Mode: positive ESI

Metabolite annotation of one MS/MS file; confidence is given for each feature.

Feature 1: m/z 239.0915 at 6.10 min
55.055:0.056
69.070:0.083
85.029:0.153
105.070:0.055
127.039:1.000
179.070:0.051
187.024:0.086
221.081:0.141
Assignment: Likely formula C12H14O5 ([M+H]+, ion C12H15O5+). (p = 0.91).
Annotated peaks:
- 221.081 = C12H13O4+ (H2O lost)
- 179.070 = C10H11O3+ (C2H4O2 lost)
- 127.039 = C6H7O3+
- 105.070 = C8H9+
- 85.029 = C4H5O2+
- 69.070 = C5H9+
- 55.055 = C4H7+
Chance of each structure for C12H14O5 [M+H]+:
- C=C(C)C(O)CC(=O)c1c(O)cc(C)oc1=O: 0.28
- 1-(4-hydroxy-6-oxopyran-2-yl)heptane-2,4-dione, CCCC(=O)CC(=O)Cc1cc(O)cc(=O)o1: 0.04
- COC1=CC(=O)C2(C(O)C=C(C)C)OC2C1=O: 0.04
- not listed: 0.64

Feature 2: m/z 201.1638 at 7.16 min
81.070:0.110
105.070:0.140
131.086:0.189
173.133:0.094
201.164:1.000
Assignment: The ion is C15H21+. (p = 0.99).
Annotated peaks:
- 201.164 = C15H21+ precursor
- 173.133 = C13H17+ (C2H4 lost)
- 131.086 = C10H11+ (C5H10 lost)
- 105.070 = C8H9+ (C7H12 lost)
- 81.070 = C6H9+

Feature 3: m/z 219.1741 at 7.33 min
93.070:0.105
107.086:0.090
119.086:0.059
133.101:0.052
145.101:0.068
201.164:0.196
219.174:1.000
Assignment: The ion is C15H23O+. (p = 1.00).
Annotated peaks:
- 219.174 = C15H23O+ precursor
- 201.164 = C15H21+ (H2O lost)
- 145.101 = C11H13+ (C4H10O lost)
- 133.101 = C10H13+ (C5H10O lost)
- 119.086 = C9H11+
- 107.086 = C8H11+
- 93.070 = C7H9+

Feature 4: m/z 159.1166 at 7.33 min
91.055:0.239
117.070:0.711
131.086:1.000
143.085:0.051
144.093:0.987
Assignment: The ion is C12H15+. (p = 0.99).
Annotated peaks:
- 144.093 = C11H12+•
- 143.085 = C11H11+ (CH4 lost)
- 131.086 = C10H11+ (C2H4 lost)
- 117.070 = C9H9+ (C3H6 lost)
- 91.055 = C7H7+ (C5H8 lost)

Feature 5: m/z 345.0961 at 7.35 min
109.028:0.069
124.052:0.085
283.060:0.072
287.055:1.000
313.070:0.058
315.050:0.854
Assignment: The ion is C18H17O7+. (p = 1.00).
Annotated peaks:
- 315.050 = C16H11O7+ (C2H6 lost)
- 287.055 = C15H11O6+ (C3H6O lost)
- 283.060 = C16H11O5+ (C2H6O2 lost)
- 109.028 = C6H5O2+
Chance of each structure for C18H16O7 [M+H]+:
- Pachypodol, COc1cc(O)c2c(=O)c(OC)c(-c3ccc(O)c(OC)c3)oc2c1: 0.21
- Ayanin, COc1cc(O)c2c(=O)c(OC)c(-c3ccc(OC)c(O)c3)oc2c1: 0.06
- Quercetin 3,5,3'-trimethyl ether, COc1cc(-c2oc3cc(O)cc(OC)c3c(=O)c2OC)ccc1O: 0.03
- not listed: 0.70
